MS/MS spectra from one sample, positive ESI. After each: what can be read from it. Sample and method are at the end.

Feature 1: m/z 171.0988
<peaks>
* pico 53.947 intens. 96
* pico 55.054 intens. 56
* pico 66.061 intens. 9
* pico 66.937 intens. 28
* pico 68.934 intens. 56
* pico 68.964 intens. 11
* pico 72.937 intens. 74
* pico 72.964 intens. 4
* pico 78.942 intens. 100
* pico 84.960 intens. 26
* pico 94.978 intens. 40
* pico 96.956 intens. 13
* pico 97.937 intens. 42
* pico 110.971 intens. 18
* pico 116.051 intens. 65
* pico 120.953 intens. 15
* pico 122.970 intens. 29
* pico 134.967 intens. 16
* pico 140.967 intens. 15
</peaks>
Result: Not annotated.

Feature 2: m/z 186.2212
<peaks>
* pico 41.039 intens. 11 [C3H5+]
* pico 54.945 intens. 1
* pico 55.934 intens. 3
* pico 56.964 intens. 3
* pico 57.070 intens. 48 [C4H9+]
* pico 69.071 intens. 3
* pico 72.938 intens. 5
* pico 74.097 intens. 36 [C4H12N+]
* pico 84.081 intens. 7
* pico 86.096 intens. 7 [C5H12N+]
* pico 114.986 intens. 5
* pico 116.964 intens. 3
* pico 123.895 intens. 2
* pico 125.868 intens. 6
* pico 130.159 intens. 34 [C8H20N+ (loss of C4H8)]
* pico 138.907 intens. 3
* pico 139.953 intens. 2
* pico 141.043 intens. 10
* pico 147.817 intens. 1
* pico 158.099 intens. 1
* pico 186.221 intens. 100 [precursor]
</peaks>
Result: Composition C12H28N+; not identified further. Class: Organonitrogen compounds.

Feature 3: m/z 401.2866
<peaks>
* pico 44.050 intens. 2 [C2H6N+]
* pico 60.055 intens. 4
* pico 70.066 intens. 2 [C4H8N+]
* pico 86.097 intens. 12
* pico 88.075 intens. 1
* pico 100.112 intens. 2 [C6H14N+]
* pico 106.138 intens. 2
* pico 109.101 intens. 2 [C8H13+]
* pico 112.088 intens. 2
* pico 116.069 intens. 2 [C5H10NO2+]
* pico 118.083 intens. 1
* pico 130.097 intens. 3 [C5H12N3O+]
* pico 156.112 intens. 1 [C7H14N3O+]
* pico 158.091 intens. 3
* pico 175.118 intens. 34 [C6H15N4O2+]
* pico 176.121 intens. 3
* pico 198.871 intens. 2
* pico 199.180 intens. 17 [C11H23N2O+]
* pico 227.174 intens. 2 [C12H23N2O2+]
* pico 228.170 intens. 1
* pico 229.150 intens. 2
* pico 246.175 intens. 1
* pico 254.161 intens. 1 [C11H20N5O2+]
* pico 271.177 intens. 7
* pico 282.135 intens. 1
* pico 288.198 intens. 4
* pico 324.224 intens. 2
* pico 329.839 intens. 1
* pico 339.240 intens. 1
* pico 342.856 intens. 1
* pico 348.234 intens. 1
* pico 355.277 intens. 1
* pico 366.244 intens. 6
* pico 383.320 intens. 1
* pico 384.262 intens. 4 [C18H34N5O4+ (loss of NH3)]
* pico 401.284 intens. 100 [precursor]
</peaks>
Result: isoleucylleucylarginine, CCC(C)C(N)C(=O)NC(CC(C)C)C(=O)NC(CCCN=C(N)N)C(=O)O or a close isomer (C18H36N6O4, [M+H]+). Class: Polypeptides.
Possible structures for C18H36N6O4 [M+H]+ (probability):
leucylleucylarginine, CC(C)CC(N)C(=O)NC(CC(C)C)C(=O)NC(CCCN=C(N)N)C(=O)O: 0.30
isoleucylleucylarginine, CCC(C)C(N)C(=O)NC(CC(C)C)C(=O)NC(CCCN=C(N)N)C(=O)O: 0.04
leucylisoleucylarginine, CCC(C)C(NC(=O)C(N)CC(C)C)C(=O)NC(CCCN=C(N)N)C(=O)O: 0.03
not listed: 0.63

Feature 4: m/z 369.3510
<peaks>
* pico 51.940 intens. 4
* pico 57.070 intens. 41 [C4H9+]
* pico 69.070 intens. 20 [C5H9+]
* pico 71.085 intens. 28 [C5H11+]
* pico 83.086 intens. 22 [C6H11+]
* pico 97.100 intens. 13 [C7H13+]
* pico 107.086 intens. 6 [C8H11+]
* pico 109.101 intens. 34 [C8H13+]
* pico 123.117 intens. 29 [C9H15+]
* pico 128.062 intens. 12
* pico 135.116 intens. 56 [C10H15+]
* pico 137.128 intens. 10
* pico 147.117 intens. 75 [C11H15+]
* pico 149.127 intens. 12
* pico 151.148 intens. 7 [C11H19+]
* pico 152.149 intens. 8
* pico 161.133 intens. 75 [C12H17+]
* pico 175.150 intens. 12
* pico 189.157 intens. 9
* pico 191.179 intens. 12 [C14H23+]
* pico 194.199 intens. 20
* pico 201.156 intens. 6
* pico 201.808 intens. 7
* pico 203.175 intens. 15
* pico 205.193 intens. 20
* pico 215.176 intens. 6
* pico 217.192 intens. 13
* pico 219.211 intens. 16 [C16H27+]
* pico 229.195 intens. 19 [C17H25+]
* pico 233.222 intens. 24
* pico 243.212 intens. 16
* pico 254.017 intens. 11
* pico 257.230 intens. 8
* pico 259.247 intens. 11
* pico 278.820 intens. 5
* pico 369.350 intens. 100 [precursor]
</peaks>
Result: Composition C27H45+; not identified further. Class: Steroids and steroid derivatives.

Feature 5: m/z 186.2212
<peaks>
* pico 41.039 intens. 21 [C3H5+]
* pico 57.070 intens. 43 [C4H9+]
* pico 72.079 intens. 2
* pico 74.097 intens. 12 [C4H12N+]
* pico 83.927 intens. 2
* pico 86.096 intens. 4
* pico 90.959 intens. 7
* pico 96.920 intens. 6
* pico 113.964 intens. 6
* pico 124.967 intens. 3
* pico 127.110 intens. 1
* pico 130.159 intens. 99 [C8H20N+ (loss of C4H8)]
* pico 186.221 intens. 100 [precursor]
</peaks>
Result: Composition C12H28N+; not identified further. Class: Organonitrogen compounds.

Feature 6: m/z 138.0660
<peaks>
* pico 42.034 intens. 100 [C2H4N+ (loss of C4H4N2O)]
* pico 53.006 intens. 2
* pico 53.013 intens. 3
* pico 54.022 intens. 7
* pico 54.034 intens. 3
* pico 55.935 intens. 14
* pico 56.049 intens. 9 [C3H6N+ (loss of C3H2N2O)]
* pico 61.007 intens. 1
* pico 66.031 intens. 1
* pico 68.038 intens. 7
* pico 69.045 intens. 19 [C3H5N2+ (loss of C3H3NO)]
* pico 70.028 intens. 2
* pico 81.044 intens. 2
* pico 81.937 intens. 52
* pico 83.061 intens. 39 [C4H7N2+ (loss of C2HNO)]
* pico 97.041 intens. 4
* pico 109.040 intens. 4 [C5H5N2O+ (loss of CH3N)]
* pico 109.946 intens. 2
* pico 110.071 intens. 16 [C5H8N3+ (loss of CO)]
* pico 110.093 intens. 3
* pico 120.954 intens. 3
* pico 123.042 intens. 35 [C5H5N3O+•]
* pico 138.066 intens. 9 [precursor]
</peaks>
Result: Ion C6H8N3O+, likely [M+H]+ of C6H7N3O; structure open.

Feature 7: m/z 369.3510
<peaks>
* pico 57.068 intens. 11
* pico 69.071 intens. 27 [C5H9+]
* pico 71.085 intens. 54 [C5H11+]
* pico 81.070 intens. 79 [C6H9+]
* pico 83.086 intens. 42 [C6H11+]
* pico 95.086 intens. 18 [C7H11+]
* pico 97.101 intens. 42 [C7H13+]
* pico 105.069 intens. 52 [C8H9+]
* pico 107.087 intens. 9
* pico 109.099 intens. 23
* pico 115.958 intens. 20
* pico 121.098 intens. 11
* pico 123.097 intens. 19
* pico 123.117 intens. 29 [C9H15+]
* pico 133.098 intens. 29
* pico 135.114 intens. 25
* pico 145.101 intens. 43 [C11H13+]
* pico 147.117 intens. 73 [C11H15+]
* pico 161.130 intens. 35
* pico 175.146 intens. 71
* pico 189.164 intens. 77 [C14H21+]
* pico 193.190 intens. 31
* pico 196.041 intens. 20
* pico 215.173 intens. 32
* pico 217.192 intens. 30
* pico 227.122 intens. 9
* pico 229.193 intens. 25 [C17H25+]
* pico 236.238 intens. 16
* pico 247.236 intens. 18
* pico 248.872 intens. 11
* pico 257.220 intens. 59
* pico 285.262 intens. 16
* pico 323.127 intens. 9
* pico 337.037 intens. 9
* pico 341.264 intens. 24
* pico 369.350 intens. 100 [precursor]
</peaks>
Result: Composition C27H45+; not identified further.
Possible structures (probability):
CC(C)CCCC(C)C1CCC2C3C=CC4=CCCCC4(C)C3CCC12C as [M+H]+: 0.10
Cholesta-3,5-diene, CC(C)CCCC(C)C1CCC2C3CC=C4C=CCCC4(C)C3CCC12C as [M+H]+: 0.08
Cholesterol, CC(C)CCCC(C)C1CCC2C3CC=C4CC(O)CCC4(C)C3CCC12C as [M+H-H2O]+: 0.05
not listed: 0.77

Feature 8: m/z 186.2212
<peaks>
* pico 41.039 intens. 18 [C3H5+]
* pico 51.940 intens. 2
* pico 56.050 intens. 1
* pico 56.943 intens. 2
* pico 57.071 intens. 56 [C4H9+]
* pico 62.981 intens. 3
* pico 68.982 intens. 7
* pico 72.936 intens. 9
* pico 74.097 intens. 19 [C4H12N+]
* pico 83.958 intens. 2
* pico 84.081 intens. 6
* pico 86.095 intens. 4 [C5H12N+]
* pico 113.966 intens. 7
* pico 128.049 intens. 6
* pico 128.144 intens. 9
* pico 130.065 intens. 3
* pico 130.159 intens. 58 [C8H20N+ (loss of C4H8)]
* pico 138.984 intens. 2
* pico 141.956 intens. 7
* pico 186.222 intens. 100 [precursor]
</peaks>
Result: Composition C12H28N+; not identified further. Class: Organonitrogen compounds.

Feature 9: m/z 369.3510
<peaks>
* pico 69.070 intens. 22 [C5H9+]
* pico 81.069 intens. 10 [C6H9+]
* pico 83.086 intens. 30 [C6H11+]
* pico 95.084 intens. 29
* pico 97.100 intens. 34 [C7H13+]
* pico 105.070 intens. 31 [C8H9+]
* pico 107.084 intens. 42 [C8H11+]
* pico 109.101 intens. 21 [C8H13+]
* pico 123.114 intens. 31
* pico 127.123 intens. 10
* pico 133.100 intens. 23 [C10H13+]
* pico 134.104 intens. 13
* pico 135.117 intens. 25 [C10H15+]
* pico 137.131 intens. 18 [C10H17+]
* pico 147.116 intens. 72 [C11H15+]
* pico 149.131 intens. 47
* pico 161.135 intens. 12
* pico 165.164 intens. 12 [C12H21+]
* pico 173.131 intens. 10 [C13H17+]
* pico 175.148 intens. 22 [C13H19+]
* pico 179.176 intens. 6
* pico 192.029 intens. 9
* pico 196.978 intens. 16
* pico 201.160 intens. 20
* pico 216.176 intens. 20
* pico 219.207 intens. 11
* pico 223.947 intens. 7
* pico 225.081 intens. 7
* pico 229.194 intens. 23 [C17H25+]
* pico 243.208 intens. 21
* pico 254.944 intens. 19
* pico 265.001 intens. 5
* pico 273.256 intens. 19 [C20H33+ (loss of C7H12)]
* pico 275.274 intens. 13 [C20H35+ (loss of C7H10)]
* pico 287.270 intens. 16
* pico 369.350 intens. 100 [precursor]
</peaks>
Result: Composition C27H45+; not identified further. Class: Steroids and steroid derivatives.

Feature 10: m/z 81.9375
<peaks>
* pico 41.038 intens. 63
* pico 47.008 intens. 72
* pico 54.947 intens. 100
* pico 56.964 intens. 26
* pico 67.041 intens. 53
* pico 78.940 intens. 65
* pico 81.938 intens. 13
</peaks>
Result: Unknown.

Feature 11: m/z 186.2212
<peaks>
* pico 40.988 intens. 9
* pico 41.038 intens. 5 [C3H5+]
* pico 44.050 intens. 8 [C2H6N+]
* pico 56.974 intens. 7
* pico 57.070 intens. 57 [C4H9+]
* pico 72.936 intens. 3
* pico 74.097 intens. 32 [C4H12N+]
* pico 84.957 intens. 2
* pico 86.097 intens. 2
* pico 94.058 intens. 6
* pico 96.921 intens. 6
* pico 98.971 intens. 5
* pico 102.023 intens. 3
* pico 125.895 intens. 4
* pico 126.895 intens. 3
* pico 128.144 intens. 4 [C8H18N+ (loss of C4H10)]
* pico 130.159 intens. 54 [C8H20N+ (loss of C4H8)]
* pico 131.159 intens. 3
* pico 155.076 intens. 4
* pico 186.221 intens. 100 [precursor]
</peaks>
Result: Composition C12H28N+; not identified further. Class: Organonitrogen compounds.

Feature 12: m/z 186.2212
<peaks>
* pico 41.039 intens. 6 [C3H5+]
* pico 57.070 intens. 30 [C4H9+]
* pico 67.935 intens. 4
* pico 74.097 intens. 18 [C4H12N+]
* pico 84.081 intens. 5
* pico 101.023 intens. 2
* pico 106.973 intens. 2
* pico 111.987 intens. 2
* pico 113.943 intens. 4
* pico 113.962 intens. 3
* pico 128.140 intens. 2
* pico 130.159 intens. 43 [C8H20N+ (loss of C4H8)]
* pico 138.976 intens. 2
* pico 152.902 intens. 5
* pico 186.222 intens. 100 [precursor]
</peaks>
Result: Composition C12H28N+; not identified further. Class: Organonitrogen compounds.

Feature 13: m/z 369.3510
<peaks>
* pico 57.071 intens. 33
* pico 69.068 intens. 17
* pico 71.084 intens. 23
* pico 81.069 intens. 58 [C6H9+]
* pico 95.086 intens. 22 [C7H11+]
* pico 97.102 intens. 16
* pico 109.101 intens. 29 [C8H13+]
* pico 123.116 intens. 33 [C9H15+]
* pico 133.100 intens. 15 [C10H13+]
* pico 135.115 intens. 12
* pico 147.116 intens. 99 [C11H15+]
* pico 148.121 intens. 19
* pico 149.130 intens. 32
* pico 157.963 intens. 10
* pico 161.131 intens. 80 [C12H17+]
* pico 163.150 intens. 15
* pico 175.147 intens. 51 [C13H19+]
* pico 193.194 intens. 22 [C14H25+]
* pico 195.088 intens. 12
* pico 196.083 intens. 25
* pico 203.176 intens. 22
* pico 205.838 intens. 18
* pico 207.210 intens. 17 [C15H27+]
* pico 215.184 intens. 18
* pico 219.208 intens. 27
* pico 247.240 intens. 22 [C18H31+]
* pico 259.238 intens. 36
* pico 273.257 intens. 13 [C20H33+ (loss of C7H12)]
* pico 277.810 intens. 11
* pico 299.272 intens. 11 [C22H35+ (loss of C5H10)]
* pico 317.752 intens. 22
* pico 332.877 intens. 14
* pico 336.804 intens. 17
* pico 341.261 intens. 16
* pico 344.163 intens. 11
* pico 369.352 intens. 100 [precursor]
</peaks>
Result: Composition C27H45+; not identified further. Class: Steroids and steroid derivatives.
Possible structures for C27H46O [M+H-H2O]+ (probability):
Cholesterol, CC(C)CCCC(C)C1CCC2C3CC=C4CC(O)CCC4(C)C3CCC12C: 0.10
5alpha-cholest-7-en-3beta-ol, CC(C)CCCC(C)C1CCC2C3=CCC4CC(O)CCC4(C)C3CCC21C: 0.06
CC(C)CCCC(C)C1CCC2C3C(CCC12C)C1(C)CCC(O)CC12CC32: 0.04
not listed: 0.80

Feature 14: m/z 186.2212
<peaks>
* pico 41.039 intens. 12 [C3H5+]
* pico 56.943 intens. 4
* pico 57.070 intens. 20 [C4H9+]
* pico 69.017 intens. 1
* pico 72.937 intens. 7
* pico 74.097 intens. 33 [C4H12N+]
* pico 84.960 intens. 3
* pico 85.064 intens. 6
* pico 93.056 intens. 1
* pico 96.935 intens. 2
* pico 98.095 intens. 4
* pico 98.932 intens. 2
* pico 110.968 intens. 3
* pico 114.090 intens. 3
* pico 116.141 intens. 3
* pico 128.147 intens. 1
* pico 130.159 intens. 70 [C8H20N+ (loss of C4H8)]
* pico 141.994 intens. 1
* pico 142.016 intens. 4
* pico 168.989 intens. 3
* pico 186.222 intens. 100 [precursor]
</peaks>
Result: Composition C12H28N+; not identified further. Class: Organonitrogen compounds.

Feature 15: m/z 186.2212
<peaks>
* pico 41.039 intens. 12 [C3H5+]
* pico 57.070 intens. 39 [C4H9+]
* pico 72.080 intens. 3 [C4H10N+]
* pico 72.938 intens. 2
* pico 74.097 intens. 33 [C4H12N+]
* pico 88.076 intens. 7
* pico 88.100 intens. 1
* pico 96.937 intens. 5
* pico 101.022 intens. 2
* pico 109.990 intens. 4
* pico 110.021 intens. 1
* pico 130.158 intens. 26 [C8H20N+ (loss of C4H8)]
* pico 140.912 intens. 6
* pico 186.221 intens. 100 [precursor]
</peaks>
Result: Composition C12H28N+; not identified further. Class: Organonitrogen compounds.

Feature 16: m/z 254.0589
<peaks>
* pico 55.054 intens. 3
* pico 65.037 intens. 3
* pico 68.942 intens. 4
* pico 71.083 intens. 1
* pico 92.049 intens. 100 [C6H6N+]
* pico 92.966 intens. 6
* pico 93.058 intens. 25 [C6H7N+•]
* pico 99.056 intens. 40 [C4H7N2O+]
* pico 108.044 intens. 55 [C6H6NO+]
* pico 111.965 intens. 2
* pico 146.071 intens. 8 [C8H8N3+]
* pico 147.079 intens. 6
* pico 155.004 intens. 2
* pico 156.011 intens. 75 [C6H6NO2S+ (loss of C4H6N2O)]
* pico 156.206 intens. 2
* pico 157.010 intens. 2
* pico 160.087 intens. 12 [C9H10N3+ (loss of CH2O3S)]
* pico 160.998 intens. 2
* pico 161.899 intens. 2
* pico 168.942 intens. 7
* pico 173.057 intens. 6
* pico 188.080 intens. 9 [C10H10N3O+ (loss of H2O2S)]
* pico 190.099 intens. 2
* pico 190.869 intens. 1
* pico 254.057 intens. 12 [precursor]
</peaks>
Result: Ion C10H12N3O3S+, likely [M+H]+ of C10H11N3O3S; structure open.

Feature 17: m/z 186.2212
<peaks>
* pico 41.039 intens. 31 [C3H5+]
* pico 41.064 intens. 1
* pico 54.948 intens. 1
* pico 57.070 intens. 46 [C4H9+]
* pico 58.066 intens. 2
* pico 72.082 intens. 4
* pico 72.938 intens. 1
* pico 74.097 intens. 7 [C4H12N+]
* pico 81.070 intens. 7
* pico 84.081 intens. 8
* pico 85.075 intens. 2
* pico 85.945 intens. 4
* pico 92.058 intens. 2
* pico 100.947 intens. 3
* pico 124.963 intens. 2
* pico 130.159 intens. 44 [C8H20N+ (loss of C4H8)]
* pico 138.126 intens. 1
* pico 138.979 intens. 11
* pico 140.143 intens. 3
* pico 167.995 intens. 1
* pico 186.221 intens. 100 [precursor]
</peaks>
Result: Composition C12H28N+; not identified further. Class: Organonitrogen compounds.

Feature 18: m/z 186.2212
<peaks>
* pico 41.039 intens. 18 [C3H5+]
* pico 44.049 intens. 2 [C2H6N+]
* pico 54.947 intens. 2
* pico 56.943 intens. 1
* pico 57.070 intens. 13 [C4H9+]
* pico 72.081 intens. 8 [C4H10N+]
* pico 72.935 intens. 2
* pico 74.097 intens. 12 [C4H12N+]
* pico 83.085 intens. 4 [C6H11+]
* pico 97.968 intens. 6
* pico 99.090 intens. 2
* pico 103.904 intens. 1
* pico 124.966 intens. 10
* pico 126.891 intens. 6
* pico 130.158 intens. 51 [C8H20N+ (loss of C4H8)]
* pico 138.980 intens. 6
* pico 140.142 intens. 2
* pico 142.073 intens. 2
* pico 145.009 intens. 1
* pico 158.894 intens. 6
* pico 186.221 intens. 100 [precursor]
</peaks>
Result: Composition C12H28N+; not identified further.

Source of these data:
Sample origin: Homo sapiens
Mass spectrometer: 6545 Q-TOF LC/MS
Study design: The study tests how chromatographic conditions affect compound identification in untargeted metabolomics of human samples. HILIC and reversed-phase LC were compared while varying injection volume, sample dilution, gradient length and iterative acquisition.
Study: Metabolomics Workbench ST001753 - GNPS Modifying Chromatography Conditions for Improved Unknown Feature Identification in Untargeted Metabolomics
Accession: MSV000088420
